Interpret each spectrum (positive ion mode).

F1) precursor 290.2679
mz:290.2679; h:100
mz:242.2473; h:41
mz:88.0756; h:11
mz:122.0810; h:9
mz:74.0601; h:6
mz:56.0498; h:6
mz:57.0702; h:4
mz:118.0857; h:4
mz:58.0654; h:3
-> Ion C16H36NO3+, likely [M+H]+ of C16H35NO3; structure open. Likely class: Organonitrogen compounds. Confidence 0.90. Eluted at 5.1 min.
Chance of each structure for C16H35NO3 [M+H]+: N,N-bis(2-hydroxyethyl)dodecan-1-amine oxide, CCCCCCCCCCCC[N+]([O-])(CCO)CCO: 0.49; none of these: 0.51
Fragment ions: m/z 56.0498 C3H6N+; m/z 57.0702 C4H9+; m/z 58.0654 C3H8N+; m/z 74.0601 C3H8NO+; m/z 88.0756 C4H10NO+; m/z 118.0857 C5H12NO2+; m/z 122.0810 C4H12NO3+; m/z 242.2473 C15H32NO+ (CH4O2 lost); m/z 290.2679 precursor

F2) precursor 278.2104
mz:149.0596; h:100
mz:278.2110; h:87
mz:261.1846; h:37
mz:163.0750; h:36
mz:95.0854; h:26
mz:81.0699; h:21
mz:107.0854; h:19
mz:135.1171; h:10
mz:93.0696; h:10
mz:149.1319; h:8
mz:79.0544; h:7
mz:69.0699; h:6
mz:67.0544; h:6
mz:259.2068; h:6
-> Composition C17H28NO2+; not identified further. Confidence 0.99. Eluted at 4.1 min.
Fragment ions: m/z 67.0544 C5H7+; m/z 69.0699 C5H9+; m/z 79.0544 C6H7+; m/z 81.0699 C6H9+; m/z 93.0696 C7H9+; m/z 95.0854 C7H11+; m/z 107.0854 C8H11+; m/z 135.1171 C10H15+; m/z 149.0596 C9H9O2+; m/z 149.1319 C11H17+; m/z 163.0750 C10H11O2+; m/z 261.1846 C17H25O2+ (NH3 lost); m/z 278.2110 precursor

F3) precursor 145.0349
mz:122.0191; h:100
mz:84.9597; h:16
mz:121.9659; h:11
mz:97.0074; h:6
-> Unassigned. Eluted at 4.2 min.

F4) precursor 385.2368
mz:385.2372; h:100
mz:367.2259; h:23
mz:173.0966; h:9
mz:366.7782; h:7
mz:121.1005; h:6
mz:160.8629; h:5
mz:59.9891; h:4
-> Composition C24H33O4+; not identified further. Confidence 0.96. Eluted at 4.9 min.
Chance of each structure: CC1(C)Oc2cc(C34CC5CC(CC(C5)O3)C4)cc(O)c2C2CC(O)CCC21 as [M+H]+: 0.10; CC12CCC(=O)CC1CCC1C2CCC2(C)C(c3ccc(=O)oc3)CCC12O as [M+H]+: 0.05; CC1=CC2C(O)C(C)C(O)C2C2C1CC1C2C2C(=O)OC3CCC1(C)OC2C3C as [M+H-H2O]+: 0.03; none of these: 0.82
Fragment ions: m/z 121.1005 C9H13+; m/z 173.0966 C12H13O+; m/z 367.2259 C24H31O3+ (H2O lost); m/z 385.2372 precursor

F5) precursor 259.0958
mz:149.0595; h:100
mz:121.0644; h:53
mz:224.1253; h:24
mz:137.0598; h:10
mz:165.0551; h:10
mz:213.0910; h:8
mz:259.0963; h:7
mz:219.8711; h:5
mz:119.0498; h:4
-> Composition C15H15O4+; not identified further. Likely class: Stilbenes. Confidence 1.00. Eluted at 4.4 min.
Fragment ions: m/z 119.0498 C8H7O+; m/z 121.0644 C8H9O+; m/z 137.0598 C8H9O2+; m/z 149.0595 C9H9O2+; m/z 165.0551 C9H9O3+ (C6H6O lost); m/z 213.0910 C14H13O2+ (CH2O2 lost); m/z 259.0963 precursor

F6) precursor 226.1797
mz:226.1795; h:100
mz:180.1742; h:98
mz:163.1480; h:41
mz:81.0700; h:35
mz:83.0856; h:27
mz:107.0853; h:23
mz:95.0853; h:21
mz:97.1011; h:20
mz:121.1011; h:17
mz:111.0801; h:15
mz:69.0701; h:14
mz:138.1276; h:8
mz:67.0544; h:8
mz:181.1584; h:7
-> Composition C13H24NO2+; not identified further. Confidence 1.00. Eluted at 4.3 min.
Fragment ions: m/z 67.0544 C5H7+; m/z 69.0701 C5H9+; m/z 81.0700 C6H9+; m/z 83.0856 C6H11+; m/z 95.0853 C7H11+; m/z 97.1011 C7H13+; m/z 107.0853 C8H11+; m/z 111.0801 C7H11O+; m/z 121.1011 C9H13+; m/z 138.1276 C9H16N+ (C4H8O2 lost); m/z 163.1480 C12H19+ (CH5NO2 lost); m/z 180.1742 C12H22N+ (CH2O2 lost); m/z 181.1584 C12H21O+ (CH3NO lost); m/z 226.1795 precursor

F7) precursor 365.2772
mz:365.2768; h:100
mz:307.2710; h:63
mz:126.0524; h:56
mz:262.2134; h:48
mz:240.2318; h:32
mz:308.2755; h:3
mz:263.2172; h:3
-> [M+Na]+ of C19H38N2O3: Lauramidopropyl betaine, CCCCCCCCCCCC(=O)NCCC[N+](C)(C)CC(=O)[O-], or an isomer much like it. Likely class: Carboxylic acids and derivatives. Confidence 0.94. Eluted at 4.9 min.
Chance of each structure for C19H38N2O3 [M+Na]+: Lauramidopropyl betaine, CCCCCCCCCCCC(=O)NCCC[N+](C)(C)CC(=O)[O-]: 0.94; none of these: 0.06
Fragment ions: m/z 126.0524 C4H9NNaO2+; m/z 240.2318 C15H30NO+; m/z 262.2134 C15H29NNaO+; m/z 307.2710 C17H36N2NaO+ (C2H2O2 lost); m/z 365.2768 precursor

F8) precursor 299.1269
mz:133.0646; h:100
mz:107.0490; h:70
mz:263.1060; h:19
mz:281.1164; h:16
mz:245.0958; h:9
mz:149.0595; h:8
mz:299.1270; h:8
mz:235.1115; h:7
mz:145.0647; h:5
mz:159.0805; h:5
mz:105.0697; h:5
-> [M+H]+, C18H18O4, c1(CC2COC(=O)C2Cc2cccc(O)c2)cccc(O)c1, Enterolactone [level 2]. Class: Lignans, neolignans and related compounds / Furanoid lignans. Eluted at 4.3 min.
Fragment ions: m/z 105.0697 C8H9+; m/z 107.0490 C7H7O+ (*Cc1cccc(O)c1); m/z 133.0646 C9H9O+; m/z 145.0647 C10H9O+; m/z 149.0595 C9H9O2+; m/z 159.0805 C11H11O+; m/z 235.1115 C17H15O+ (CH2O2 + H2O lost); m/z 245.0958 C18H13O+ (3 H2O lost); m/z 263.1060 C18H15O2+ (2 H2O lost); m/z 281.1164 C18H17O3+ (H2O lost); m/z 299.1270 precursor

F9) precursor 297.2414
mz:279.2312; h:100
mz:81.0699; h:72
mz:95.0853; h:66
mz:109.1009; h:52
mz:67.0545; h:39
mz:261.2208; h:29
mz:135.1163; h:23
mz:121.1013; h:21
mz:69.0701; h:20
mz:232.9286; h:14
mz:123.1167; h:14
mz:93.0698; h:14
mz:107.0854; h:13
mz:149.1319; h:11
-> Composition C18H33O3+; not identified further. Confidence 1.00. Eluted at 4.4 min.
Fragment ions: m/z 67.0545 C5H7+; m/z 69.0701 C5H9+; m/z 81.0699 C6H9+; m/z 93.0698 C7H9+; m/z 95.0853 C7H11+; m/z 107.0854 C8H11+; m/z 109.1009 C8H13+; m/z 121.1013 C9H13+; m/z 123.1167 C9H15+; m/z 135.1163 C10H15+; m/z 149.1319 C11H17+; m/z 261.2208 C18H29O+ (2 H2O lost); m/z 279.2312 C18H31O2+ (H2O lost)

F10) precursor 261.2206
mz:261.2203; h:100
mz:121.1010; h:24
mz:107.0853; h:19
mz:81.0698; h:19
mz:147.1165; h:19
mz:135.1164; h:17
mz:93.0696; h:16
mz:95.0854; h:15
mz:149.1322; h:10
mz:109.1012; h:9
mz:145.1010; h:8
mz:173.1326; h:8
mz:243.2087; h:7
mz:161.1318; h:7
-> Composition C18H29O+; not identified further. Confidence 1.00. Eluted at 4.4 min.
Fragment ions: m/z 81.0698 C6H9+; m/z 93.0696 C7H9+; m/z 95.0854 C7H11+; m/z 107.0853 C8H11+; m/z 109.1012 C8H13+; m/z 121.1010 C9H13+; m/z 135.1164 C10H15+; m/z 145.1010 C11H13+; m/z 147.1165 C11H15+; m/z 149.1322 C11H17+; m/z 161.1318 C12H17+; m/z 173.1326 C13H17+ (C5H12O lost); m/z 261.2203 precursor

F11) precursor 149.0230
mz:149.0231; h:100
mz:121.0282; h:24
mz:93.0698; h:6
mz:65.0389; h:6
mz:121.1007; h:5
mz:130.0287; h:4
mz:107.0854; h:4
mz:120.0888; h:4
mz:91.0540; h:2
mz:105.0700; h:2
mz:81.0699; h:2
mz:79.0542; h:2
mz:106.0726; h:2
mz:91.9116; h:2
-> Composition C8H5O3+; not identified further. Confidence 1.00. Eluted at 5.0 min.
Fragment ions: m/z 65.0389 C5H5+ (C3O3 lost); m/z 121.0282 C7H5O2+ (CO lost); m/z 149.0231 precursor

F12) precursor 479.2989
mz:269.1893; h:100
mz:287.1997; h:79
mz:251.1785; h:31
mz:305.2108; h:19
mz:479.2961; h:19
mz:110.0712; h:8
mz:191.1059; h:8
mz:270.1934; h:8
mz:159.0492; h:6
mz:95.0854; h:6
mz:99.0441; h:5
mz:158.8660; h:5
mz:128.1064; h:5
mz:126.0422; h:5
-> Ion C27H43O7+, likely [M+H]+ of C27H42O7; structure open. Likely class: Steroids and steroid derivatives. Confidence 0.96. Eluted at 4.7 min.
Fragment ions: m/z 95.0854 C7H11+; m/z 99.0441 C5H7O2+; m/z 191.1059 C12H15O2+; m/z 251.1785 C19H23+; m/z 269.1893 C19H25O+; m/z 287.1997 C19H27O2+; m/z 305.2108 C19H29O3+; m/z 479.2961 precursor

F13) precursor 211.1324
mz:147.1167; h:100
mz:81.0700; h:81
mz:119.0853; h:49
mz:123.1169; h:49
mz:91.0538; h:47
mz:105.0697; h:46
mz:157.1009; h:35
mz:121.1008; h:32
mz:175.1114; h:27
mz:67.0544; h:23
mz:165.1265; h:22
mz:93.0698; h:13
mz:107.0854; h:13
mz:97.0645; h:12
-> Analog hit: FA 12:2;O2 | [M+H]+ | delta -18.0106 | -H2O. That gives C12H19O3+. Suggests water lost: an anhydro form, or an in-source dehydration ion of the same compound. Treat the relationship as a lead only. Eluted at 5.0 min.
Fragment ions: m/z 67.0544 C5H7+; m/z 81.0700 C6H9+; m/z 91.0538 C7H7+; m/z 93.0698 C7H9+; m/z 97.0645 C6H9O+; m/z 105.0697 C8H9+; m/z 107.0854 C8H11+; m/z 119.0853 C9H11+ (C3H8O3 lost); m/z 121.1008 C9H13+ (C3H6O3 lost); m/z 123.1169 C9H15+ (C3H4O3 lost); m/z 147.1167 C11H15+ (CH2O2 + H2O lost); m/z 157.1009 C12H13+ (3 H2O lost); m/z 165.1265 C11H17O+ (CH2O2 lost); m/z 175.1114 C12H15O+ (2 H2O lost)

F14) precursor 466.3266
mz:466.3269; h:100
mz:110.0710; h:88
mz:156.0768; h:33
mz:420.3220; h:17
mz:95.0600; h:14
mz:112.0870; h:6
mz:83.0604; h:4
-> Composition C25H44N3O5+; not identified further. Confidence 0.99. Eluted at 4.5 min.
Fragment ions: m/z 83.0604 C4H7N2+; m/z 95.0600 C5H7N2+; m/z 110.0710 C5H8N3+; m/z 112.0870 C5H10N3+; m/z 156.0768 C6H10N3O2+; m/z 420.3220 C24H42N3O3+ (CH2O2 lost); m/z 466.3269 precursor

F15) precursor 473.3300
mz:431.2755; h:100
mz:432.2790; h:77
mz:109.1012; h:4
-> Not annotated. Eluted at 4.5 min.

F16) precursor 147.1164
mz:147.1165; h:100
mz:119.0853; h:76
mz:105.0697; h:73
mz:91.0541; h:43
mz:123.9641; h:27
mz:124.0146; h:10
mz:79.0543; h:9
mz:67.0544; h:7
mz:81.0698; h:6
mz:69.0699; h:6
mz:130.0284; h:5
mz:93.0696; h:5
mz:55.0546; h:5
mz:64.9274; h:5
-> Composition C11H15+; not identified further. Confidence 1.00. Eluted at 5.0 min.
Fragment ions: m/z 55.0546 C4H7+ (C7H8 lost); m/z 67.0544 C5H7+ (C6H8 lost); m/z 69.0699 C5H9+ (C6H6 lost); m/z 79.0543 C6H7+ (C5H8 lost); m/z 81.0698 C6H9+ (C5H6 lost); m/z 91.0541 C7H7+ (C4H8 lost); m/z 93.0696 C7H9+ (C4H6 lost); m/z 105.0697 C8H9+ (C3H6 lost); m/z 119.0853 C9H11+ (C2H4 lost); m/z 147.1165 precursor

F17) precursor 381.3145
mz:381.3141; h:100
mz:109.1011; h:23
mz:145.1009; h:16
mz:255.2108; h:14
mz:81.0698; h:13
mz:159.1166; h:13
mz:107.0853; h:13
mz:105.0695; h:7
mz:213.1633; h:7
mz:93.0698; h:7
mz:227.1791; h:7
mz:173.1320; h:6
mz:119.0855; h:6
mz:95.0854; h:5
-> Composition C27H41O+; not identified further. Likely class: Steroids and steroid derivatives. Confidence 1.00. Eluted at 4.4 min.
Fragment ions: m/z 81.0698 C6H9+; m/z 93.0698 C7H9+; m/z 95.0854 C7H11+; m/z 105.0695 C8H9+; m/z 107.0853 C8H11+; m/z 109.1011 C8H13+; m/z 119.0855 C9H11+; m/z 145.1009 C11H13+; m/z 159.1166 C12H15+; m/z 173.1320 C13H17+; m/z 213.1633 C16H21+; m/z 227.1791 C17H23+; m/z 255.2108 C19H27+; m/z 381.3141 precursor

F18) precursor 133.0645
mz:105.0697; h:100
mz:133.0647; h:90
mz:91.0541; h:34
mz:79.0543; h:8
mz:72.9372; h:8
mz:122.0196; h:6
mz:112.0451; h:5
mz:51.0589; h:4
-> Composition C9H9O+; not identified further. Confidence 1.00. Eluted at 4.2 min.
Fragment ions: m/z 79.0543 C6H7+ (C3H2O lost); m/z 91.0541 C7H7+ (C2H2O lost); m/z 105.0697 C8H9+ (CO lost); m/z 133.0647 precursor

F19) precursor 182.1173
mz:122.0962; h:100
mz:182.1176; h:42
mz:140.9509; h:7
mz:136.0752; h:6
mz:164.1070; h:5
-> Composition C10H16NO2+; not identified further. Confidence 1.00. Eluted at 4.1 min.
Fragment ions: m/z 122.0962 C8H12N+ (C2H4O2 lost); m/z 136.0752 C8H10NO+ (C2H6O lost); m/z 164.1070 C10H14NO+ (H2O lost); m/z 182.1176 precursor

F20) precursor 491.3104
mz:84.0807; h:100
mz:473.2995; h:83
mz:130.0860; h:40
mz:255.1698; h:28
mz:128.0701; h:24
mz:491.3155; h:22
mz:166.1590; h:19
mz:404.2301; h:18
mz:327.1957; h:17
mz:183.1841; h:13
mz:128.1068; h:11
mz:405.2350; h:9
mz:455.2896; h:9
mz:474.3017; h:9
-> Tentative composition C27H43N2O6+. Confidence 0.77. Eluted at 4.6 min.
Fragment ions: m/z 84.0807 C5H10N+; m/z 128.0701 C6H10NO2+; m/z 128.1068 C7H14NO+; m/z 130.0860 C6H12NO2+; m/z 166.1590 C11H20N+; m/z 255.1698 C13H23N2O3+; m/z 327.1957 C21H27O3+; m/z 404.2301 C22H32N2O5+•; m/z 455.2896 C27H39N2O4+ (2 H2O lost); m/z 473.2995 C27H41N2O5+ (H2O lost); m/z 491.3155 precursor

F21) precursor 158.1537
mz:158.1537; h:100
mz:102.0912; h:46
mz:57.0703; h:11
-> Ion C9H20NO+, likely [M+H]+ of C9H19NO; structure open. Confidence 0.98. Eluted at 4.6 min.
Fragment ions: m/z 57.0703 C4H9+; m/z 102.0912 C5H12NO+ (C4H8 lost); m/z 158.1537 precursor

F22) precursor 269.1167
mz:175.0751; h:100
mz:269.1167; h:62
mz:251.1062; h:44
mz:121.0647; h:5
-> Composition C17H17O3+; not identified further. Confidence 1.00. Eluted at 4.1 min.
Fragment ions: m/z 121.0647 C8H9O+; m/z 175.0751 C11H11O2+ (C6H6O lost); m/z 251.1062 C17H15O2+ (H2O lost); m/z 269.1167 precursor

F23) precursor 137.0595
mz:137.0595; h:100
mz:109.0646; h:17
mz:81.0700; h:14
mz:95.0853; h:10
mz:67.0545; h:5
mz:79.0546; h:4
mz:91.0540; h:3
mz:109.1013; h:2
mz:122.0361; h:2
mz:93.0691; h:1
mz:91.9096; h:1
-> Composition C8H9O2+; not identified further. Confidence 1.00. Eluted at 4.1 min.
Fragment ions: m/z 67.0545 C5H7+ (C3H2O2 lost); m/z 79.0546 C6H7+ (C2H2O2 lost); m/z 81.0700 C6H9+ (C2O2 lost); m/z 91.0540 C7H7+ (CH2O2 lost); m/z 93.0691 C7H9+ (CO2 lost); m/z 109.0646 C7H9O+ (CO lost); m/z 122.0361 C7H6O2+•; m/z 137.0595 precursor

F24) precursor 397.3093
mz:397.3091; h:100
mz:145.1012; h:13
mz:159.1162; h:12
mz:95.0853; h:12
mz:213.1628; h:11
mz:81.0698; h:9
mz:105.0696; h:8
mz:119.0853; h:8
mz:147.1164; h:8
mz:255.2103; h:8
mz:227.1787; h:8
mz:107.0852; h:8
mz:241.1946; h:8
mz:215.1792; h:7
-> Composition C27H41O2+; not identified further. Likely class: Steroids and steroid derivatives. Confidence 1.00. Eluted at 5.0 min.
Fragment ions: m/z 81.0698 C6H9+; m/z 95.0853 C7H11+; m/z 105.0696 C8H9+; m/z 107.0852 C8H11+; m/z 119.0853 C9H11+; m/z 145.1012 C11H13+; m/z 147.1164 C11H15+; m/z 159.1162 C12H15+; m/z 213.1628 C16H21+; m/z 215.1792 C16H23+; m/z 227.1787 C17H23+; m/z 241.1946 C18H25+; m/z 255.2103 C19H27+; m/z 397.3091 precursor

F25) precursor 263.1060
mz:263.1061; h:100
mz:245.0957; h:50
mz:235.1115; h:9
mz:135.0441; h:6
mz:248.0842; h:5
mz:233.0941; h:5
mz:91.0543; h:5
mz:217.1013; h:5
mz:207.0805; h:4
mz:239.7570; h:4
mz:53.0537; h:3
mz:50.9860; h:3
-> Composition C18H15O2+; not identified further. Confidence 1.00. Eluted at 4.2 min.
Fragment ions: m/z 91.0543 C7H7+; m/z 135.0441 C8H7O2+; m/z 207.0805 C15H11O+ (C3H4O lost); m/z 217.1013 C17H13+ (CH2O2 lost); m/z 235.1115 C17H15O+ (CO lost); m/z 245.0957 C18H13O+ (H2O lost); m/z 263.1061 precursor

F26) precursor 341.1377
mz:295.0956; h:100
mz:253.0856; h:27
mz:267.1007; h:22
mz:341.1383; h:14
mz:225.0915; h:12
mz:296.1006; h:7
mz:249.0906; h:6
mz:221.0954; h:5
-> Composition C20H21O5+; not identified further. Confidence 1.00. Eluted at 4.3 min.
Fragment ions: m/z 221.0954 C16H13O+; m/z 225.0915 C15H13O2+; m/z 249.0906 C17H13O2+ (C3H8O3 lost); m/z 253.0856 C16H13O3+ (C4H8O2 lost); m/z 267.1007 C17H15O3+ (C3H6O2 lost); m/z 295.0956 C18H15O4+ (C2H6O lost); m/z 341.1383 precursor

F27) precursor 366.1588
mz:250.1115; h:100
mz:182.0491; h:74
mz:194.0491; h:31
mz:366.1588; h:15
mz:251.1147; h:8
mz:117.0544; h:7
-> Ion C16H24N5O3S+, likely [M+H]+ of C16H23N5O3S; structure open. Likely class: Purine nucleosides. Confidence 0.95. Eluted at 4.4 min.
Chance of each structure for C16H23N5O3S [M+H]+: CSc1nc(NCC=C(C)C)c2ncn(C3CC(O)C(CO)O3)c2n1 (in silico): 0.19; none of these: 0.81
Fragment ions: m/z 117.0544 C5H9O3+; m/z 182.0491 C6H8N5S+; m/z 194.0491 C7H8N5S+; m/z 250.1115 C11H16N5S+; m/z 366.1588 precursor

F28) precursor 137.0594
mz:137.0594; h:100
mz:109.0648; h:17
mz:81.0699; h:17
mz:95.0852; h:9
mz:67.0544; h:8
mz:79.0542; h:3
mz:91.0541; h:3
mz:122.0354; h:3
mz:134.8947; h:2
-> Composition C8H9O2+; not identified further. Confidence 1.00. Eluted at 4.8 min.
Fragment ions: m/z 67.0544 C5H7+ (C3H2O2 lost); m/z 79.0542 C6H7+ (C2H2O2 lost); m/z 81.0699 C6H9+ (C2O2 lost); m/z 91.0541 C7H7+ (CH2O2 lost); m/z 109.0648 C7H9O+ (CO lost); m/z 122.0354 C7H6O2+•; m/z 137.0594 precursor

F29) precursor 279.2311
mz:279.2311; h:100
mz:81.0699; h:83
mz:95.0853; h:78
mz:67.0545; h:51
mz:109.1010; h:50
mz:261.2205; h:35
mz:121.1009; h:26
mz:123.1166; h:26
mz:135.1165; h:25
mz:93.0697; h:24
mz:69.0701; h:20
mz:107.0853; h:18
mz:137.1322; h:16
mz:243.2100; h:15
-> Composition C18H31O2+; not identified further. Likely class: Fatty Acyls. Confidence 1.00. Eluted at 4.4 min.
Fragment ions: m/z 67.0545 C5H7+; m/z 69.0701 C5H9+; m/z 81.0699 C6H9+; m/z 93.0697 C7H9+; m/z 95.0853 C7H11+; m/z 107.0853 C8H11+; m/z 109.1010 C8H13+; m/z 121.1009 C9H13+; m/z 123.1166 C9H15+; m/z 135.1165 C10H15+; m/z 137.1322 C10H17+; m/z 243.2100 C18H27+ (2 H2O lost); m/z 261.2205 C18H29O+ (H2O lost); m/z 279.2311 precursor

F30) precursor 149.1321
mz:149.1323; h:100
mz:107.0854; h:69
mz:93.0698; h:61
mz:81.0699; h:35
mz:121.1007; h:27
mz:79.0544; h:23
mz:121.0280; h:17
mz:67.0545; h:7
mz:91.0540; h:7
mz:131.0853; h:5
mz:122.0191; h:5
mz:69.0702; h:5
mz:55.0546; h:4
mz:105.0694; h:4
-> Composition C11H17+; not identified further. Confidence 1.00. Eluted at 4.6 min.
Fragment ions: m/z 55.0546 C4H7+ (C7H10 lost); m/z 67.0545 C5H7+ (C6H10 lost); m/z 69.0702 C5H9+ (C6H8 lost); m/z 79.0544 C6H7+ (C5H10 lost); m/z 81.0699 C6H9+ (C5H8 lost); m/z 91.0540 C7H7+ (C4H10 lost); m/z 93.0698 C7H9+ (C4H8 lost); m/z 105.0694 C8H9+ (C3H8 lost); m/z 107.0854 C8H11+ (C3H6 lost); m/z 121.1007 C9H13+ (C2H4 lost); m/z 149.1323 precursor

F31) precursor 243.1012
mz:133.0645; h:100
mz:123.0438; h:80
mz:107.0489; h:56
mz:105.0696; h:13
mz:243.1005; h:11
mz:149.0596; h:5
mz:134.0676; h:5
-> Level 2: Equol | C15H14O3 | [M+H]+ | c1cc(C2COc3cc(O)ccc3C2)ccc1O. (Phenylpropanoids and polyketides / Isoflavonoids). Eluted at 4.2 min.
Fragment ions: m/z 105.0696 C8H9+; m/z 107.0489 C7H7O+ hydroxybenzyl; m/z 123.0438 C7H7O2+; m/z 133.0645 C9H9O+; m/z 149.0596 C9H9O2+ (*C1COc2cc(O)ccc2C1); m/z 243.1005 precursor

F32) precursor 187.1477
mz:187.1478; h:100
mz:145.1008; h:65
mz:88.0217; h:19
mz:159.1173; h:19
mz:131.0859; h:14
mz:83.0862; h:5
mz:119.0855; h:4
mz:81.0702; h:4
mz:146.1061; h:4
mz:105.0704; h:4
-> Composition C14H19+; not identified further. Confidence 1.00. Eluted at 5.0 min.
Fragment ions: m/z 81.0702 C6H9+; m/z 83.0862 C6H11+; m/z 105.0704 C8H9+ (C6H10 lost); m/z 119.0855 C9H11+ (C5H8 lost); m/z 131.0859 C10H11+ (C4H8 lost); m/z 145.1008 C11H13+ (C3H6 lost); m/z 159.1173 C12H15+ (C2H4 lost); m/z 187.1478 precursor

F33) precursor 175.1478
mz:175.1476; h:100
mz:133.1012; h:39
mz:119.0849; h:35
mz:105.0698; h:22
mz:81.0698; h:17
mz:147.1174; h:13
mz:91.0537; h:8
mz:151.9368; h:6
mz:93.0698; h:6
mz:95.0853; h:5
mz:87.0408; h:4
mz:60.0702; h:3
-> Composition C13H19+; not identified further. Confidence 1.00. Eluted at 4.7 min.
Chance of each structure for C13H20O [M+H-H2O]+: 2,5,5-trimethyl-1,3,6,7-tetrahydronaphthalen-2-ol, CC1(O)CC=C2C(=CCCC2(C)C)C1: 0.12; CC1=CC2=CC(O)CC(C)(C)C2CC1 (in silico): 0.03; none of these: 0.85
Fragment ions: m/z 81.0698 C6H9+ (C7H10 lost); m/z 91.0537 C7H7+ (C6H12 lost); m/z 93.0698 C7H9+ (C6H10 lost); m/z 95.0853 C7H11+ (C6H8 lost); m/z 105.0698 C8H9+ (C5H10 lost); m/z 119.0849 C9H11+ (C4H8 lost); m/z 133.1012 C10H13+ (C3H6 lost); m/z 147.1174 C11H15+ (C2H4 lost); m/z 175.1476 precursor

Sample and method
Sample origin: Mus musculus
Mass spectrometer: Q Exactive
Preparation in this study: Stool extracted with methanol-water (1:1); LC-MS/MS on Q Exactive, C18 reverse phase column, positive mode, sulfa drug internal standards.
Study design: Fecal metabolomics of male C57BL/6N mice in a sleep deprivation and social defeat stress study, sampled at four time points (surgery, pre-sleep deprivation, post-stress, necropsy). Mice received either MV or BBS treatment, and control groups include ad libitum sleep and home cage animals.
Time: post stress
Sleep: ad libitum
Material: stool
Strain: C57BL/6N
Latitude and longitude as deposited: 42.06 N, 87.67 W
Method: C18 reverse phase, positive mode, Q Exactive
Extract: methanol-water (1:1)
Treatment: MV
Study: ONR Primary - Stool
